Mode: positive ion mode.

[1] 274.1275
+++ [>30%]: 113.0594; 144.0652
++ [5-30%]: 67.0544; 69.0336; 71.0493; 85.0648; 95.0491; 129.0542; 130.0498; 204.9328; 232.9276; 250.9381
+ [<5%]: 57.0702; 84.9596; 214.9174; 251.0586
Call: The ion is C12H20NO6+. Confidence 0.97. tR 2.5 min.
Assigned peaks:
- 57.0702: C4H9+
- 67.0544: C5H7+
- 69.0336: C4H5O+
- 71.0493: C4H7O+
- 85.0648: C5H9O+ (loss of C7H11NO5)
- 95.0491: C6H7O+ (loss of C6H13NO5)
- 113.0594: C6H9O2+ (loss of C6H11NO4)
- 129.0542: C6H9O3+ (loss of C6H11NO3)
- 130.0498: C5H8NO3+ (loss of C7H12O3)
- 144.0652: C6H10NO3+ (loss of C6H10O3)

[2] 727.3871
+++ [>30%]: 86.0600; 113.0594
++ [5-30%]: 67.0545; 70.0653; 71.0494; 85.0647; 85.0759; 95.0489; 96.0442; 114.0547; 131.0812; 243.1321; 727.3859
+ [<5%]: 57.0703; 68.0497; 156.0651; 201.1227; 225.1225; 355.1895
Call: desferricoprogen B, C33H54N6O12, [M+H]+, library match (level 2). SMILES CC(=CC(=O)N(O)CCCC(N)C(=O)OCCC(C)=CC(=O)N(O)CCCC1NC(=O)C(CCCN(O)C(=O)C=C(C)CCO)NC1=O)CCO Regioisomers cannot be ruled out by MS2. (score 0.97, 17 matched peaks). tR 2.6 min.
Assigned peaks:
- 57.0703: C4H9+
- 67.0545: C5H7+
- 68.0497: C4H6N+
- 70.0653: C4H8N+
- 71.0494: C4H7O+
- 85.0647: C5H9O+
- 85.0759: C4H9N2+
- 86.0600: C4H8NO+
- 95.0489: C6H7O+
- 96.0442: C5H6NO+
- 113.0594: C6H9O2+
- 114.0547: C5H8NO2+
- 131.0812: C5H11N2O2+
- 225.1225: C11H17N2O3+
- 355.1895: C22H27O4+
- 727.3859: C33H55N6O12+ precursor

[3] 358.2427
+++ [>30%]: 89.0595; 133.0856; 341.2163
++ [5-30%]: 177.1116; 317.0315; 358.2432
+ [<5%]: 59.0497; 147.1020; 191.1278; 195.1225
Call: Ion C15H36NO8+, likely [M+NH4]+ of C15H32O8; structure open. Class: Organooxygen compounds. Confidence 0.98. tR 2.6 min.
Assigned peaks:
- 89.0595: C4H9O2+
- 133.0856: C6H13O3+
- 177.1116: C8H17O4+ (loss of C7H19NO4)
- 191.1278: C9H19O4+ (loss of C6H17NO4)
- 341.2163: C15H33O8+ (loss of NH3)
- 358.2432: C15H36NO8+ precursor
Chance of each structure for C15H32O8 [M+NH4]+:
- COCCOCCOCCOCCOCCOCCOCCO 30%
- OCCCOCCOCCOCCOCCOCCOCCO 19%
- CC(O)COCCOCCOCCOCCOCCOCCO 17%
- CC(CO)OCCOCCOCCOCCOCCOCCO (in silico) 3%
- other 31%

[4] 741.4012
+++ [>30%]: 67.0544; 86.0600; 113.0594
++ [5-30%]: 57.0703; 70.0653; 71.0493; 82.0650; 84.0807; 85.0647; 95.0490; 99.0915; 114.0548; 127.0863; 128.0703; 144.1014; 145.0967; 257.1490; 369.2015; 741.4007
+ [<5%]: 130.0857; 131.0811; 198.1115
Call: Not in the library, but it fragments like desferricoprogen B (CC(=CC(=O)N(O)CCCC(N)C(=O)OCCC(C)=CC(=O)N(O)CCCC1NC(=O)C(CCCN(O)C(=O)C=C(C)CCO)NC1=O)CCO) offset by +14.0157 = +CH2. (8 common, 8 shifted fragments) That gives C34H56N6O12 ([M+H]+). Reads as one more CH2 (methylated form or homolog). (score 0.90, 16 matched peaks). tR 2.6 min.
Assigned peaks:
- 57.0703: C4H9+
- 67.0544: C5H7+
- 70.0653: C4H8N+
- 71.0493: C4H7O+
- 82.0650: C5H8N+
- 84.0807: C5H10N+
- 85.0647: C5H9O+
- 86.0600: C4H8NO+
- 95.0490: C6H7O+
- 99.0915: C5H11N2+
- 113.0594: C6H9O2+
- 114.0548: C5H8NO2+
- 128.0703: C6H10NO2+
- 131.0811: C5H11N2O2+
- 145.0967: C6H13N2O2+
- 198.1115: C10H16NO3+
- 257.1490: C12H21N2O4+
- 741.4007: C34H57N6O12+ precursor

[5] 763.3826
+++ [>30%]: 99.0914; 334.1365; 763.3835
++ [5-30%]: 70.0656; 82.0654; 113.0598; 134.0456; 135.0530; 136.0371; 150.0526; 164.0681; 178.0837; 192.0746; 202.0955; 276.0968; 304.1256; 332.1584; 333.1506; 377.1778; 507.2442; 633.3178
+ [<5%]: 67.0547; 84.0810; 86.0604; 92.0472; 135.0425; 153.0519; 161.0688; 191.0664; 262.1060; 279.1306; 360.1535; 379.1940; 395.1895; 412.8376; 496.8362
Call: Ion C34H56N6NaO12+, likely [M+Na]+ of C34H56N6O12; structure open. Another ion of the same compound would help confirm this. Confidence 0.91. tR 2.6 min.
Assigned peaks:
- 67.0547: C5H7+
- 70.0656: C4H8N+
- 82.0654: C5H8N+
- 84.0810: C5H10N+
- 86.0604: C4H8NO+
- 92.0472: C4H7NNa+
- 99.0914: C5H11N2+
- 113.0598: C6H9O2+
- 134.0456: C5H4N5+
- 135.0425: C6H5N3O+•
- 135.0530: C5H8N2NaO+
- 136.0371: C5H7NNaO2+
- 150.0526: C6H9NNaO2+
- 161.0688: C7H10N2NaO+
- 164.0681: C7H11NNaO2+
- 178.0837: C8H13NNaO2+
- 192.0746: C7H11N3NaO2+
- 276.0968: C13H14N3O4+
- 279.1306: C12H20N2NaO4+
- 304.1256: C13H19N3NaO4+
- 334.1365: C14H21N3NaO5+
- 633.3178: C25H48N5NaO12+•
- 763.3835: C34H56N6NaO12+ precursor

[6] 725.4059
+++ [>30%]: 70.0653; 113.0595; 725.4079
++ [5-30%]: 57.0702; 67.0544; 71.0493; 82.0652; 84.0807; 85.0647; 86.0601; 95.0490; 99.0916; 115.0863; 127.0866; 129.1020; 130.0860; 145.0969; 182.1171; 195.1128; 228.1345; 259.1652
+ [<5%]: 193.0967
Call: Level 3: related to the [M+H]+ ion of desferricoprogen B, CC(=CC(=O)N(O)CCCC(N)C(=O)OCCC(C)=CC(=O)N(O)CCCC1NC(=O)C(CCCN(O)C(=O)C=C(C)CCO)NC1=O)CCO, with +CH2 -O (-1.9793 Da). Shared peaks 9, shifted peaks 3. So [M+H]+ of C34H56N6O11. The link is tentative. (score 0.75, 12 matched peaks). tR 2.7 min.
Assigned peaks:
- 57.0702: C4H9+
- 67.0544: C5H7+
- 70.0653: C4H8N+
- 71.0493: C4H7O+
- 84.0807: C5H10N+
- 85.0647: C5H9O+
- 86.0601: C4H8NO+
- 95.0490: C6H7O+
- 113.0595: C6H9O2+
- 129.1020: C6H13N2O+
- 228.1345: C10H18N3O3+
- 725.4079: C34H57N6O11+ precursor

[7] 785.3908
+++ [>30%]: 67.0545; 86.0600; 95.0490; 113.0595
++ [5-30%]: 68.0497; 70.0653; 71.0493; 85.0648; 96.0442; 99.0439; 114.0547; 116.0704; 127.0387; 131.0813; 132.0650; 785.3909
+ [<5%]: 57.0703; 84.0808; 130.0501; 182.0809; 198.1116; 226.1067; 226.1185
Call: The ion is C35H57N6O14+. Class: Carboxylic acids and derivatives. Confidence 0.99. tR 2.9 min.
Assigned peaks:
- 67.0545: C5H7+
- 68.0497: C4H6N+
- 70.0653: C4H8N+
- 71.0493: C4H7O+
- 85.0648: C5H9O+
- 86.0600: C4H8NO+
- 95.0490: C6H7O+
- 96.0442: C5H6NO+
- 99.0439: C5H7O2+
- 113.0595: C6H9O2+
- 114.0547: C5H8NO2+
- 116.0704: C5H10NO2+
- 127.0387: C6H7O3+
- 131.0813: C5H11N2O2+
- 132.0650: C5H10NO3+
- 226.1185: C10H16N3O3+
- 785.3909: C35H57N6O14+ precursor

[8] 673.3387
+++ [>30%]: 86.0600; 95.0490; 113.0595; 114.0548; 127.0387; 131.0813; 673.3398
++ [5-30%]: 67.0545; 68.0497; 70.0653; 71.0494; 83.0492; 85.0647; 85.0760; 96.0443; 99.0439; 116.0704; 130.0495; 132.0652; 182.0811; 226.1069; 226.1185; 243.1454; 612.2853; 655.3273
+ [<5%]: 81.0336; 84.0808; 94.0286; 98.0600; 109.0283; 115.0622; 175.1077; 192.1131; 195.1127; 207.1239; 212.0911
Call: Ion C29H49N6O12+, likely [M+H]+ of C29H48N6O12; structure open. Class: Carboxylic acids and derivatives. Confidence 0.98. tR 3.0 min.
Assigned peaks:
- 67.0545: C5H7+
- 68.0497: C4H6N+
- 70.0653: C4H8N+
- 71.0494: C4H7O+
- 83.0492: C5H7O+
- 85.0647: C5H9O+
- 85.0760: C4H9N2+
- 86.0600: C4H8NO+
- 95.0490: C6H7O+
- 96.0443: C5H6NO+
- 99.0439: C5H7O2+
- 109.0283: C6H5O2+
- 113.0595: C6H9O2+
- 114.0548: C5H8NO2+
- 116.0704: C5H10NO2+
- 127.0387: C6H7O3+
- 130.0495: C5H8NO3+
- 131.0813: C5H11N2O2+
- 132.0652: C5H10NO3+
- 175.1077: C7H15N2O3+
- 182.0811: C9H12NO3+
- 192.1131: C10H14N3O+
- 207.1239: C10H15N4O+
- 212.0911: C10H14NO4+
- 226.1069: C11H16NO4+
- 226.1185: C10H16N3O3+
- 243.1454: C10H19N4O3+
- 612.2853: C27H42N5O11+ (loss of C2H7NO)
- 655.3273: C29H47N6O11+ (loss of H2O)
- 673.3398: C29H49N6O12+ precursor

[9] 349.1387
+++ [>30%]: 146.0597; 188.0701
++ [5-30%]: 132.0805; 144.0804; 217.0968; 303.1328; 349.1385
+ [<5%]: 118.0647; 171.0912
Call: Ion C17H21N2O6+, likely [M+H]+ of C17H20N2O6; structure open. Class: Carboxylic acids and derivatives. Confidence 0.91. tR 3.0 min.
Assigned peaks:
- 118.0647: C8H8N+
- 132.0805: C9H10N+
- 144.0804: C10H10N+
- 146.0597: C9H8NO+
- 188.0701: C11H10NO2+ (loss of C6H11NO4)
- 217.0968: C12H13N2O2+ (loss of C5H8O4)
- 303.1328: C16H19N2O4+ (loss of CH2O2)
- 349.1385: C17H21N2O6+ precursor

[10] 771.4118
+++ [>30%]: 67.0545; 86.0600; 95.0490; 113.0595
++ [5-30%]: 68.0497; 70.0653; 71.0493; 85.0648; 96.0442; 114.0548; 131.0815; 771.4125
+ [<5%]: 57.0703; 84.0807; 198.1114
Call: The ion is C35H59N6O13+. Class: Carboxylic acids and derivatives. Confidence 0.99. tR 3.0 min.
Assigned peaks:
- 67.0545: C5H7+
- 68.0497: C4H6N+
- 70.0653: C4H8N+
- 71.0493: C4H7O+
- 85.0648: C5H9O+
- 86.0600: C4H8NO+
- 95.0490: C6H7O+
- 96.0442: C5H6NO+
- 113.0595: C6H9O2+
- 114.0548: C5H8NO2+
- 131.0815: C5H11N2O2+
- 198.1114: C10H16NO3+
- 771.4125: C35H59N6O13+ precursor

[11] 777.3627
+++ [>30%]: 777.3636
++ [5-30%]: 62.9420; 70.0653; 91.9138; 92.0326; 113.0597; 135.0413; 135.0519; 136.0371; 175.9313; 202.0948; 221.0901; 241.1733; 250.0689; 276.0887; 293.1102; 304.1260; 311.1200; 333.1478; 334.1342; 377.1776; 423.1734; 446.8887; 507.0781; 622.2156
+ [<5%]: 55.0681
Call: Ion C34H54N6NaO13+, likely [M+Na]+ of C34H54N6O13; structure open. Class: Carboxylic acids and derivatives. Another ion of the same compound would help confirm this. Confidence 0.91. tR 3.1 min.
Assigned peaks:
- 70.0653: C4H8N+
- 113.0597: C6H9O2+
- 136.0371: C5H7NNaO2+
- 202.0948: C9H13N3NaO+
- 241.1733: C8H22N6NaO+
- 276.0887: C17H12N2O2+•
- 293.1102: C12H18N2NaO5+
- 304.1260: C13H19N3NaO4+
- 777.3636: C34H54N6NaO13+ precursor

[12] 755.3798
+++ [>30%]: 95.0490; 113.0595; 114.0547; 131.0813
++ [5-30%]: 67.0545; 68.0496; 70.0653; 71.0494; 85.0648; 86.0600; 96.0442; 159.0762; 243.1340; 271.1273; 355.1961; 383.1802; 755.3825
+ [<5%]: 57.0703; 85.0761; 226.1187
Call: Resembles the [M+H]+ spectrum of desferricoprogen B (CC(=CC(=O)N(O)CCCC(N)C(=O)OCCC(C)=CC(=O)N(O)CCCC1NC(=O)C(CCCN(O)C(=O)C=C(C)CCO)NC1=O)CCO, m/z 727.3872); the precursor differs by +CO. (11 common, 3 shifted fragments) That gives C34H54N6O13 ([M+H]+). The formula is firmer than the structure. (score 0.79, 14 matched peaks). tR 3.2 min.
Assigned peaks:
- 57.0703: C4H9+
- 67.0545: C5H7+
- 68.0496: C4H6N+
- 70.0653: C4H8N+
- 71.0494: C4H7O+
- 85.0648: C5H9O+
- 85.0761: C4H9N2+
- 86.0600: C4H8NO+
- 95.0490: C6H7O+
- 96.0442: C5H6NO+
- 113.0595: C6H9O2+
- 114.0547: C5H8NO2+
- 131.0813: C5H11N2O2+
- 159.0762: C6H11N2O3+
- 226.1187: C10H16N3O3+
- 383.1802: C18H27N2O7+
- 755.3825: C34H55N6O13+ precursor

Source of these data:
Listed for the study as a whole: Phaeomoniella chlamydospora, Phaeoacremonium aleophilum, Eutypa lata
MS platform: Q Exactive
Sample: material: fungal culture extract
Data set: Fungal Siderophores
